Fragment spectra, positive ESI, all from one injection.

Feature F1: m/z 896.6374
64.9240   2, 184.0728   100, 207.9976   12 [C3H8NNaO6P+], 441.5352   2, 689.6398   3
Annotation?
Composition C48H92NNaO10P+; not identified further. Likely class: Glycerophospholipids. Confidence 0.99.

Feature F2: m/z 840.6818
109.9364   8, 177.1415   12, 184.0727   100 [C5H15NO4P+], 194.1929   9, 409.4651   10
Annotation?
Best ion formula, uncertain: C49H95NO7P+. Likely class: Glycerophospholipids. Confidence 0.59.

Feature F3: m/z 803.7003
184.0727   100 [C5H15NO4P+], 185.0761   7
Best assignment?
C46H96N2O6P+; most likely C46H95N2O6P as [M+H]+. No structure assigned. Likely class: Sphingolipids. Confidence 0.98.

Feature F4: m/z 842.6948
184.0727   100 [C5H15NO4P+], 185.0760   2, 586.2614   2, 748.0297   2, 842.6879   6 [C49H97NO7P+ precursor]
What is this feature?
Formula only (level 4): ion C49H97NO7P+; adduct uncertain.

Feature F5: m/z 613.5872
59.0605   100 [C2H7N2+], 68.9816   2, 199.8733   3, 330.0131   3, 406.0145   4, 547.1874   4
Identity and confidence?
Composition C37H77N2O4+; not identified further. Another ion of the same compound would help confirm this. Confidence 0.96.

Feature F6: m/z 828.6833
184.0728   100 [C5H15NO4P+], 240.9242   2, 828.6834   7 [C48H95NO7P+ precursor]
Annotation?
C48H95NO7P+; most likely C48H94NO7P as [M+H]+. No structure assigned. Likely class: Glycerophospholipids. Confidence 1.00.

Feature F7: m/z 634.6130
153.1747   8, 175.1438   8, 250.2522   100 [C17H32N+], 264.2674   68 [C18H34N+], 268.2627   10 [C17H34NO+], 282.2776   9 [C18H36NO+], 321.1725   9, 353.2057   8, 603.1935   9, 616.6030   42 [C41H78NO2+]
Annotation?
Level 3: Cer 41:2;O2 | C41H79NO3 | [M+H]+. Only the total of carbons and double bonds is known.

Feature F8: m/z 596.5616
77.9363   7, 99.0325   8, 135.8345   9, 313.2721   100 [C19H37O3+], 332.2034   10, 339.2878   73 [C21H39O3+]
Identity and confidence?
Best ion formula, uncertain: C37H74NO4+.

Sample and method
Organism or sample type: Homo sapiens
Instrument: Thermo Q Exactive Orbitrap
Sample metadata: extract: butanol-methanol 1:1; genotype: THEM6 overexpression; strain: CWR22res; material: prostate cancer cells; chromatography: Reversed phase; Acquity CSH C18 (100 x 2.1mm, 1.7um); condition: CWR22res_T6_OE
Study: THEM6-mediated lipid remodelling sustains stress resistance in cancer (Part 3)
